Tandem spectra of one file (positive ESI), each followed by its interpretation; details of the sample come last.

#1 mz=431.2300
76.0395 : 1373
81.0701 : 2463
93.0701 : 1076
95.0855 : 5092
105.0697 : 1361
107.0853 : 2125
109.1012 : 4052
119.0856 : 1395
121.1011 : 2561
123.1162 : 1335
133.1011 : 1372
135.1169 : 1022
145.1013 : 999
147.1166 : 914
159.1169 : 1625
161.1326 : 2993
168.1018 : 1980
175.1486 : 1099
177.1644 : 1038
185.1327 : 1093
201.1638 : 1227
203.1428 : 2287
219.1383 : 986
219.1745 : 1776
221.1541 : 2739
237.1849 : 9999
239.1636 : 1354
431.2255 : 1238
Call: Ion formula C21H35O9+; adduct and structure open. Eluted at 242 s.
Annotated peaks: 81.0701 C6H9+; 93.0701 C7H9+; 95.0855 C7H11+; 105.0697 C8H9+; 107.0853 C8H11+; 109.1012 C8H13+; 119.0856 C9H11+; 121.1011 C9H13+; 123.1162 C9H15+; 133.1011 C10H13+; 135.1169 C10H15+; 145.1013 C11H13+; 147.1166 C11H15+; 159.1169 C12H15+; 161.1326 C12H17+; 175.1486 C13H19+; 177.1644 C13H21+; 185.1327 C14H17+; 201.1638 C15H21+; 203.1428 C14H19O+; 219.1383 C14H19O2+; 219.1745 C15H23O+; 221.1541 C14H21O2+; 237.1849 C15H25O2+; 239.1636 C14H23O3+; 431.2255 C21H35O9+ (precursor)

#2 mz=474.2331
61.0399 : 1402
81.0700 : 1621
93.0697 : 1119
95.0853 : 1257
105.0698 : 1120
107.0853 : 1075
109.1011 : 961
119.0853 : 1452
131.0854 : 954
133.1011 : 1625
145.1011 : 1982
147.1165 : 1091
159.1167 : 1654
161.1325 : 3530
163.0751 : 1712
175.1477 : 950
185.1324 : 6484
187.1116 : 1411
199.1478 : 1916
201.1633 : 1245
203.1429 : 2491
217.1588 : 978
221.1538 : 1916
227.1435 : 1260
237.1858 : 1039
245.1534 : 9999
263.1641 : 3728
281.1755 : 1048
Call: Likely formula C22H32O10 ([M+NH4]+, ion C22H36NO10+). Eluted at 246 s.
Annotated peaks: 81.0700 C6H9+; 93.0697 C7H9+; 95.0853 C7H11+; 105.0698 C8H9+; 107.0853 C8H11+; 109.1011 C8H13+; 119.0853 C9H11+; 131.0854 C10H11+; 133.1011 C10H13+; 145.1011 C11H13+; 147.1165 C11H15+; 159.1167 C12H15+; 161.1325 C12H17+; 163.0751 C10H11O2+; 175.1477 C13H19+; 185.1324 C14H17+; 187.1116 C13H15O+; 199.1478 C15H19+; 201.1633 C15H21+; 203.1429 C14H19O+; 217.1588 C15H21O+; 221.1538 C14H21O2+; 227.1435 C16H19O+; 237.1858 C15H25O2+; 245.1534 C16H21O2+; 263.1641 C16H23O3+; 281.1755 C16H25O4+

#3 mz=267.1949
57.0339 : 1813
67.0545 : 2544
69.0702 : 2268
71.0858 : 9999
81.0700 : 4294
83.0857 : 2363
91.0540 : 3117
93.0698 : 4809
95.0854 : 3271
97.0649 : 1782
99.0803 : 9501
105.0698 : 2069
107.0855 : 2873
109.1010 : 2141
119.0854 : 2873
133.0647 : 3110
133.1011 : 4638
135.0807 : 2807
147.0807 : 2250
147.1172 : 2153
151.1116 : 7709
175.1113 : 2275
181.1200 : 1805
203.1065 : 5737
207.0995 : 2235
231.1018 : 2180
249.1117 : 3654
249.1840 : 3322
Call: Ion formula C16H27O3+; adduct and structure open. Eluted at 212 s.
Annotated peaks: 57.0339 C3H5O+; 67.0545 C5H7+; 69.0702 C5H9+; 71.0858 C5H11+; 81.0700 C6H9+; 83.0857 C6H11+; 91.0540 C7H7+; 93.0698 C7H9+; 95.0854 C7H11+; 97.0649 C6H9O+; 99.0803 C6H11O+; 105.0698 C8H9+; 107.0855 C8H11+; 109.1010 C8H13+; 119.0854 C9H11+; 133.0647 C9H9O+; 133.1011 C10H13+; 135.0807 C9H11O+; 147.1172 C11H15+; 151.1116 C10H15O+; 249.1840 C16H25O2+

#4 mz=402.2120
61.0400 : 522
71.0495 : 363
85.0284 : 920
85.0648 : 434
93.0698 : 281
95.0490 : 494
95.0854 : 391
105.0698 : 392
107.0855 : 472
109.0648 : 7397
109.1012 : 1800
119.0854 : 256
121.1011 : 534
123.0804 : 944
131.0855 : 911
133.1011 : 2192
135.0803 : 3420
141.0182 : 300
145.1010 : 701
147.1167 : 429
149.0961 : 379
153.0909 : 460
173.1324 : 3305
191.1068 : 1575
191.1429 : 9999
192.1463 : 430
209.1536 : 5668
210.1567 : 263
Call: Likely formula C19H28O8 ([M+NH4]+, ion C19H32NO8+). Eluted at 204 s.
Annotated peaks: 85.0284 C4H5O2+; 85.0648 C5H9O+; 95.0490 C6H7O+; 107.0855 C8H11+; 109.0648 C7H9O+; 109.1012 C8H13+; 121.1011 C9H13+; 123.0804 C8H11O+; 131.0855 C10H11+; 133.1011 C10H13+; 135.0803 C9H11O+; 145.1010 C11H13+; 147.1167 C11H15+; 153.0909 C9H13O2+; 173.1324 C13H17+; 191.1068 C12H15O2+; 191.1429 C13H19O+; 209.1536 C13H21O2+

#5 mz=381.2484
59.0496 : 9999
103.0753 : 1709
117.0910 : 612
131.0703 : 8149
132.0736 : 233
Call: Likely formula C18H36O8 ([M+H]+, ion C18H37O8+). Class: Organooxygen compounds. Eluted at 231 s.
Annotated peaks: 59.0496 C3H7O+; 103.0753 C5H11O2+; 117.0910 C6H13O2+; 131.0703 C6H11O3+
Possible structures for C18H36O8 [M+H]+ (probability): CC(O)COC(C)COC(C)COC(C)COC(C)COC(C)C(=O)O (in silico) 0.18; CC(O)COC(C)COC(C)COC(C)C(=O)OC(C)COC(C)CO 0.05; CC(O)COC(C)COC(C)COC(C)COC(C)COCCC(=O)O 0.03; something else 0.74

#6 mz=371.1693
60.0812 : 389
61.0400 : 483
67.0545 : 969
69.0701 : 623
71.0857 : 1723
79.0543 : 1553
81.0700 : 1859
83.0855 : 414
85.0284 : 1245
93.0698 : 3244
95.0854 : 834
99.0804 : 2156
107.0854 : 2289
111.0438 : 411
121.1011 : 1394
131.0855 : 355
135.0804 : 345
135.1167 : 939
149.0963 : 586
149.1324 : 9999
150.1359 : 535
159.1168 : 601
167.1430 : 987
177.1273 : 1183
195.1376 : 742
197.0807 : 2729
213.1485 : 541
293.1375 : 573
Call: Ion formula C18H27O8+; adduct and structure open. Another ion of the same compound would help confirm this. Eluted at 199 s.
Annotated peaks: 67.0545 C5H7+; 69.0701 C5H9+; 71.0857 C5H11+; 79.0543 C6H7+; 81.0700 C6H9+; 83.0855 C6H11+; 85.0284 C4H5O2+; 93.0698 C7H9+; 95.0854 C7H11+; 99.0804 C6H11O+; 107.0854 C8H11+; 111.0438 C6H7O2+; 121.1011 C9H13+; 135.1167 C10H15+; 149.0963 C10H13O+; 149.1324 C11H17+; 159.1168 C12H15+; 167.1430 C11H19O+; 177.1273 C12H17O+; 195.1376 C12H19O2+; 197.0807 C10H13O4+; 213.1485 C12H21O3+; 293.1375 C16H21O5+

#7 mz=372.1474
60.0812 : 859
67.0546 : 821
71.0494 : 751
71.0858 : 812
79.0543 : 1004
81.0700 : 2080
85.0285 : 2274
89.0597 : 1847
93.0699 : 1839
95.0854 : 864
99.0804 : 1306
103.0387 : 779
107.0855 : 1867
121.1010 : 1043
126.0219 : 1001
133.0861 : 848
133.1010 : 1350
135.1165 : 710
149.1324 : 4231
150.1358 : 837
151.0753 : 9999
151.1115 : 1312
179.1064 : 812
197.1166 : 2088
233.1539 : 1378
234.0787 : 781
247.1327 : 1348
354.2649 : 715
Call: Likely formula C17H25NO6S ([M+H]+, ion C17H26NO6S+). Class: Benzopyrans. Eluted at 196 s.
Annotated peaks: 60.0812 C3H10N+; 67.0546 C5H7+; 71.0494 C4H7O+; 71.0858 C5H11+; 79.0543 C6H7+; 81.0700 C6H9+; 85.0285 C4H5O2+; 89.0597 C4H9O2+; 93.0699 C7H9+; 95.0854 C7H11+; 99.0804 C6H11O+; 103.0387 C4H7O3+; 107.0855 C8H11+; 121.1010 C9H13+; 126.0219 C2H8NO3S+; 133.0861 C6H13O3+; 133.1010 C10H13+; 135.1165 C10H15+; 149.1324 C11H17+; 151.0753 C9H11O2+; 151.1115 C10H15O+; 179.1064 C11H15O2+; 197.1166 C11H17O3+; 233.1539 C15H21O2+; 234.0787 C9H16NO4S+; 247.1327 C15H19O3+
Possible structures for C17H25NO6S [M+H]+ (probability): Cc1c(O)cc2c(c1C)OC(C)(CCC(=O)NCCS(=O)(=O)O)CC2 (in silico) 0.21; something else 0.79

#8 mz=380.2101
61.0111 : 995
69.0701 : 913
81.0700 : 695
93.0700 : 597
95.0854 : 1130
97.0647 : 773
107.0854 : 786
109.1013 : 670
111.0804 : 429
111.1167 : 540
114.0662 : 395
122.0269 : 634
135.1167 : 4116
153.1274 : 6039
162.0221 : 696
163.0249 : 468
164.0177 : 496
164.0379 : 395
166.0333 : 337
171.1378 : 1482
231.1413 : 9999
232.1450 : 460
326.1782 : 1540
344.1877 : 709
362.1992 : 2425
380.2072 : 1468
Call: Ion formula probably C17H34NO6S+. Eluted at 244 s.
Annotated peaks: 61.0111 C2H5S+; 69.0701 C5H9+; 81.0700 C6H9+; 93.0700 C7H9+; 95.0854 C7H11+; 97.0647 C6H9O+; 107.0854 C8H11+; 109.1013 C8H13+; 111.0804 C7H11O+; 111.1167 C8H15+; 122.0269 C3H8NO2S+; 135.1167 C10H15+; 153.1274 C10H17O+; 162.0221 C5H8NO3S+; 171.1378 C10H19O2+; 231.1413 C12H23O2S+; 326.1782 C17H28NO3S+; 344.1877 C17H30NO4S+; 362.1992 C17H32NO5S+; 380.2072 C17H34NO6S+ (precursor)

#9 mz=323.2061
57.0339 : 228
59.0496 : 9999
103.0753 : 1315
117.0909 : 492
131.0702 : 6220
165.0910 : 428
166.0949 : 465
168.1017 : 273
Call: Likely formula C15H30O7 ([M+H]+, ion C15H31O7+). Class: Organooxygen compounds. Eluted at 203 s.
Annotated peaks: 59.0496 C3H7O+; 103.0753 C5H11O2+; 117.0909 C6H13O2+; 131.0702 C6H11O3+; 165.0910 C10H13O2+
Possible structures for C15H30O7 [M+H]+ (probability): CC(O)COC(C)COC(C)COC(C)COC(C)C(=O)O (in silico) 0.16; CC(O)COC(C)COC(C)COC(C)COCCC(=O)O 0.03; something else 0.81

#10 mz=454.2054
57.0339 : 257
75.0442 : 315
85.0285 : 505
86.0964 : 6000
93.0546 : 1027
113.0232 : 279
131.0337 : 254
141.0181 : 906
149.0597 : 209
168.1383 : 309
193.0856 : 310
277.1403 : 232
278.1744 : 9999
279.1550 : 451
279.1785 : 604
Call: Likely formula C22H31NO9 ([M+H]+, ion C22H32NO9+). Class: Organooxygen compounds. Eluted at 213 s.
Annotated peaks: 85.0285 C4H5O2+; 86.0964 C5H12N+; 93.0546 C3H9O3+; 141.0181 C6H5O4+; 278.1744 C16H24NO3+
Possible structures for C22H31NO9 [M+H]+ (probability): O=C(O)C1OC(Oc2cc(CCCCC(=O)N3CCCCC3)ccc2O)C(O)C(O)C1O (in silico) 0.12; O=C(O)C1OC(Oc2ccc(CCCCC(=O)N3CCCCC3)cc2O)C(O)C(O)C1O (in silico) 0.10; something else 0.78

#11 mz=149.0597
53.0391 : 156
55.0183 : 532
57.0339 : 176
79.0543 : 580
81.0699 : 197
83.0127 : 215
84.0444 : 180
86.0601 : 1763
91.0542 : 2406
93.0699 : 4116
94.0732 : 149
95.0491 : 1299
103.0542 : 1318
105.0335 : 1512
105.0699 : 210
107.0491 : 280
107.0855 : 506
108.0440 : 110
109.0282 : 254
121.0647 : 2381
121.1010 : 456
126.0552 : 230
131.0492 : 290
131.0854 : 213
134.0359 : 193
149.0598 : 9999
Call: Ion formula C9H9O2+; adduct and structure open. Eluted at 210 s.
Annotated peaks: 55.0183 C3H3O+; 57.0339 C3H5O+; 79.0543 C6H7+; 83.0127 C4H3O2+; 91.0542 C7H7+; 93.0699 C7H9+; 95.0491 C6H7O+; 103.0542 C8H7+; 105.0335 C7H5O+; 105.0699 C8H9+; 107.0491 C7H7O+; 109.0282 C6H5O2+; 121.0647 C8H9O+; 131.0492 C9H7O+; 149.0598 C9H9O2+ (precursor)

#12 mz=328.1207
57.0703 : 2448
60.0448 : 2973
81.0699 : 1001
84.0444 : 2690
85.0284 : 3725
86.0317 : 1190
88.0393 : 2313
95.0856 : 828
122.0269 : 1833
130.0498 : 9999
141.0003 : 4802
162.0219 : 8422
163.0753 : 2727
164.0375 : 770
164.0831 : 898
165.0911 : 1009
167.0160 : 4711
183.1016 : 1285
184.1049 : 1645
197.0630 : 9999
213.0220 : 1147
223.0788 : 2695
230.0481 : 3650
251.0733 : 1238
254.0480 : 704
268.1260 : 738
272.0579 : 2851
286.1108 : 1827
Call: Likely formula C15H21NO5S ([M+H]+, ion C15H22NO5S+). Class: Carboxylic acids and derivatives. Eluted at 244 s.
Annotated peaks: 57.0703 C4H9+; 60.0448 C2H6NO+; 81.0699 C6H9+; 84.0444 C4H6NO+; 85.0284 C4H5O2+; 88.0393 C3H6NO2+; 95.0856 C7H11+; 122.0269 C3H8NO2S+; 130.0498 C5H8NO3+; 141.0003 C6H5O2S+; 162.0219 C5H8NO3S+; 163.0753 C10H11O2+; 164.0375 C5H10NO3S+; 165.0911 C10H13O2+; 167.0160 C8H7O2S+; 183.1016 C10H15O3+; 197.0630 C10H13O2S+; 213.0220 C9H9O4S+; 223.0788 C12H15O2S+; 230.0481 C9H12NO4S+; 251.0733 C13H15O3S+; 254.0480 C11H12NO4S+; 272.0579 C11H14NO5S+; 286.1108 C13H20NO4S+
Possible structures for C15H21NO5S [M+H]+ (probability): CC(=O)NC(CSc1cc(O)c(C(C)(C)C)cc1O)C(=O)O (in silico) 0.09; CC(=O)NC(CSc1c(O)ccc(O)c1C(C)(C)C)C(=O)O (in silico) 0.03; something else 0.88

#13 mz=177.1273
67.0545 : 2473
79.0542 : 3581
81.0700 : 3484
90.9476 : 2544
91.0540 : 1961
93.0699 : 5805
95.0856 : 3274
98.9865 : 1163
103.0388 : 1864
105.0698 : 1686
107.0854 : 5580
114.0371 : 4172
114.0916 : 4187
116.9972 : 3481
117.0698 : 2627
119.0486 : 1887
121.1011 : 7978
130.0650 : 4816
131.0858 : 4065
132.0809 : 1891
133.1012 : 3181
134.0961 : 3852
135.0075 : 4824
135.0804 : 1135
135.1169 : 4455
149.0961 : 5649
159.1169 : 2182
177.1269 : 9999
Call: Ion formula C12H17O+; adduct and structure open. Eluted at 226 s.
Annotated peaks: 67.0545 C5H7+; 79.0542 C6H7+; 81.0700 C6H9+; 91.0540 C7H7+; 93.0699 C7H9+; 95.0856 C7H11+; 105.0698 C8H9+; 107.0854 C8H11+; 117.0698 C9H9+; 119.0486 C8H7O+; 121.1011 C9H13+; 131.0858 C10H11+; 133.1012 C10H13+; 135.0804 C9H11O+; 135.1169 C10H15+; 149.0961 C10H13O+; 159.1169 C12H15+; 177.1269 C12H17O+ (precursor)

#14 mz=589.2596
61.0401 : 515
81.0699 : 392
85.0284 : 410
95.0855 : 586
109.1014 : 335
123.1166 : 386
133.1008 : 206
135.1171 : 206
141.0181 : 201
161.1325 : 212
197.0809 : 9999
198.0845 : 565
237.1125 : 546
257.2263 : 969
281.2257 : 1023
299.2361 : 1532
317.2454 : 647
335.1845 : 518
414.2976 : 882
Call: No confident match or formula. Eluted at 243 s.

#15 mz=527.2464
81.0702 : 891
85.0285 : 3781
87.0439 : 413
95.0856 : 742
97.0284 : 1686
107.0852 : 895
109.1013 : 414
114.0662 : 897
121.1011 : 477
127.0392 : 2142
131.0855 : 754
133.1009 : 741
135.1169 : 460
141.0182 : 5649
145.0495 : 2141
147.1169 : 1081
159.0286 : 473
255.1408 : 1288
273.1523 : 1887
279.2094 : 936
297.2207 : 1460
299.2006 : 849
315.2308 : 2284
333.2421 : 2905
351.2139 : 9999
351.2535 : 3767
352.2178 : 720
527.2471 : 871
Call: Likely formula C24H40O11 ([M+Na]+, ion C24H40NaO11+). Another ion of the same compound would help confirm this. Eluted at 227 s.
Annotated peaks: 81.0702 C6H9+; 85.0285 C4H5O2+; 87.0439 C4H7O2+; 95.0856 C7H11+; 97.0284 C5H5O2+; 107.0852 C8H11+; 109.1013 C8H13+; 121.1011 C9H13+; 127.0392 C6H7O3+; 131.0855 C10H11+; 133.1009 C10H13+; 135.1169 C10H15+; 141.0182 C6H5O4+; 145.0495 C6H9O4+; 147.1169 C11H15+; 159.0286 C6H7O5+; 297.2207 C21H29O+; 333.2421 C21H33O3+; 351.2139 C18H32NaO5+; 351.2535 C21H35O4+; 527.2471 C24H40NaO11+ (precursor)

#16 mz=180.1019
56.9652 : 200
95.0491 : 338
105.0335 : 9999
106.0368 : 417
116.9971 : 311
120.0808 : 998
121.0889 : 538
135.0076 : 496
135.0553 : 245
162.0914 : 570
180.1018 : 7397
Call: Ion formula C10H14NO2+; adduct and structure open. May be an in-source fragment. Eluted at 234 s.
Annotated peaks: 105.0335 C7H5O+; 120.0808 C8H10N+; 162.0914 C10H12NO+; 180.1018 C10H14NO2+ (precursor)

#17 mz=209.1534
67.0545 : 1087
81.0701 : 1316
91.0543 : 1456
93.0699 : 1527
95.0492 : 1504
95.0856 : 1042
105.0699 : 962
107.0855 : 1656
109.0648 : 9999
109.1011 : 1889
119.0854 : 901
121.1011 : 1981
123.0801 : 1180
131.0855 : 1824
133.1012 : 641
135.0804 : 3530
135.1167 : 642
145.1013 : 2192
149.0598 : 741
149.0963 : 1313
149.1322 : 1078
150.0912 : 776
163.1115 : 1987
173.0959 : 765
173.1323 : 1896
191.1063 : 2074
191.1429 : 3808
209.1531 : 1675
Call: Ion formula C13H21O2+; adduct and structure open. Eluted at 205 s.
Annotated peaks: 67.0545 C5H7+; 81.0701 C6H9+; 91.0543 C7H7+; 93.0699 C7H9+; 95.0492 C6H7O+; 95.0856 C7H11+; 105.0699 C8H9+; 107.0855 C8H11+; 109.0648 C7H9O+; 109.1011 C8H13+; 119.0854 C9H11+; 121.1011 C9H13+; 123.0801 C8H11O+; 131.0855 C10H11+; 133.1012 C10H13+; 135.0804 C9H11O+; 135.1167 C10H15+; 145.1013 C11H13+; 149.0963 C10H13O+; 149.1322 C11H17+; 163.1115 C11H15O+; 173.1323 C13H17+; 191.1429 C13H19O+; 209.1531 C13H21O2+ (precursor)

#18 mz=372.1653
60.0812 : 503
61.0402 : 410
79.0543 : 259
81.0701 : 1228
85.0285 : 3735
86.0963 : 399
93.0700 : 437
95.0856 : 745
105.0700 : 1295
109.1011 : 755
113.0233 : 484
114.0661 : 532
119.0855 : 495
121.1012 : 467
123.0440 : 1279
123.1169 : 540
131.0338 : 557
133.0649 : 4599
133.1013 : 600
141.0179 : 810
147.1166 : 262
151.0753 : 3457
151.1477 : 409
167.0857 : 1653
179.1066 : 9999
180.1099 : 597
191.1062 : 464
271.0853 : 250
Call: Likely formula C17H22O8 ([M+NH4]+, ion C17H26NO8+). Class: Organooxygen compounds. Eluted at 229 s.
Annotated peaks: 81.0701 C6H9+; 85.0285 C4H5O2+; 93.0700 C7H9+; 95.0856 C7H11+; 105.0700 C8H9+; 109.1011 C8H13+; 113.0233 C5H5O3+; 119.0855 C9H11+; 121.1012 C9H13+; 123.0440 C7H7O2+; 123.1169 C9H15+; 131.0338 C5H7O4+; 133.0649 C9H9O+; 133.1013 C10H13+; 141.0179 C6H5O4+; 151.0753 C9H11O2+; 151.1477 C11H19+; 167.0857 C13H11+; 179.1066 C11H15O2+; 191.1062 C12H15O2+

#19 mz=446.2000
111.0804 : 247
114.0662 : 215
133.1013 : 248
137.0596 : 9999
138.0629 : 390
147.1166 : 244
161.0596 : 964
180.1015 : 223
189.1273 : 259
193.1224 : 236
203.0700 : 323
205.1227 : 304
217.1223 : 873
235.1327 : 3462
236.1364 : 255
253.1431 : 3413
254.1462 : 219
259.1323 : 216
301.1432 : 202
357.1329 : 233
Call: Likely formula C20H28O10 ([M+NH4]+, ion C20H32NO10+). Eluted at 215 s.
Annotated peaks: 137.0596 C8H9O2+; 161.0596 C10H9O2+; 217.1223 C14H17O2+; 235.1327 C14H19O3+; 253.1431 C14H21O4+

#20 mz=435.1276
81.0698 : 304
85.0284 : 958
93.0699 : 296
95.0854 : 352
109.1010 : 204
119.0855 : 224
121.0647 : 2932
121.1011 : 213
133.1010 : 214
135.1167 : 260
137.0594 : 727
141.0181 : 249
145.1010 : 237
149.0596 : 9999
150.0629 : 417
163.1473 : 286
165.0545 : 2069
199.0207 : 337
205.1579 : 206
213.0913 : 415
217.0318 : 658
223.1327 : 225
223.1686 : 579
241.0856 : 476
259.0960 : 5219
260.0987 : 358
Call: Likely formula C21H22O10 ([M+H]+, ion C21H23O10+). Eluted at 218 s.
Annotated peaks: 85.0284 C4H5O2+; 121.0647 C8H9O+; 137.0594 C8H9O2+; 149.0596 C9H9O2+; 165.0545 C9H9O3+; 213.0913 C14H13O2+; 241.0856 C15H13O3+; 259.0960 C15H15O4+
Possible structures for C21H22O10 [M+H]+ (probability): CC(C(=O)c1ccc(OC2OC(C(=O)O)C(O)C(O)C2O)cc1O)c1ccc(O)cc1 0.23; something else 0.77

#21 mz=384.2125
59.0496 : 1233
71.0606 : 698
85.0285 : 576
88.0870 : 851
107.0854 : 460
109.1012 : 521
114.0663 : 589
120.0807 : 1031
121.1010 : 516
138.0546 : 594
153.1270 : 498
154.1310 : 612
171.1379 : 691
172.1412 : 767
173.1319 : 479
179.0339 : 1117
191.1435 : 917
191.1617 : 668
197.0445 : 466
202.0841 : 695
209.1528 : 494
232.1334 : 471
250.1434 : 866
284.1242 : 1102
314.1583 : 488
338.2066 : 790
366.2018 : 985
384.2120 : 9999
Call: C18H30N3O6+ fits the precursor and fragments; [M+H]+ of C18H29N3O6. Structure not assigned. Eluted at 209 s.
Annotated peaks: 59.0496 C3H7O+; 71.0606 C3H7N2+; 85.0285 C4H5O2+; 88.0870 C3H10N3+; 107.0854 C8H11+; 109.1012 C8H13+; 114.0663 C4H8N3O+; 120.0807 C8H10N+; 121.1010 C9H13+; 138.0546 C7H8NO2+; 153.1270 C10H17O+; 171.1379 C10H19O2+; 173.1319 C13H17+; 179.0339 C9H7O4+; 191.1435 C13H19O+; 197.0445 C9H9O5+; 209.1528 C13H21O2+; 232.1334 C14H18NO2+; 250.1434 C14H20NO3+; 284.1242 C12H18N3O5+; 314.1583 C15H24NO6+; 338.2066 C17H28N3O4+; 366.2018 C18H28N3O5+; 384.2120 C18H30N3O6+ (precursor)

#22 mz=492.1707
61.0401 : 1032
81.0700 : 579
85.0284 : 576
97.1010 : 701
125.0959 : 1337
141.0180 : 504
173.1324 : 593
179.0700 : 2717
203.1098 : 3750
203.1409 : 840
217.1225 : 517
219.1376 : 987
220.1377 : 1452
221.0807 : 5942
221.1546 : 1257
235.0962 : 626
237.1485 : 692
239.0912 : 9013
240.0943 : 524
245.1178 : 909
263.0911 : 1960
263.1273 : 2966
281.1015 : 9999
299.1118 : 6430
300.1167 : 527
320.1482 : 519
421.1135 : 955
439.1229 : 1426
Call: Likely formula C20H26O13 ([M+NH4]+, ion C20H30NO13+). Eluted at 195 s.
Annotated peaks: 81.0700 C6H9+; 85.0284 C4H5O2+; 97.1010 C7H13+; 125.0959 C8H13O+; 141.0180 C6H5O4+; 173.1324 C13H17+; 179.0700 C10H11O3+; 217.1225 C14H17O2+; 219.1376 C14H19O2+; 221.0807 C12H13O4+; 221.1546 C14H21O2+; 235.0962 C13H15O4+; 237.1485 C14H21O3+; 239.0912 C12H15O5+; 245.1178 C15H17O3+; 263.0911 C14H15O5+; 263.1273 C15H19O4+; 281.1015 C14H17O6+; 299.1118 C14H19O7+; 320.1482 C17H22NO5+; 421.1135 C20H21O10+; 439.1229 C20H23O11+

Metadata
Sample origin: Homo sapiens
Mass spectrometer: Q Exactive
Preparation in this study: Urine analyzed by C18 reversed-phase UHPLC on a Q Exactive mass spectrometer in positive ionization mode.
Method: C18 RP-UHPLC positive mode, Q Exactive
Material: urine
Clinical group: healthy
Data set: SEED Grants - - Urine
MassIVE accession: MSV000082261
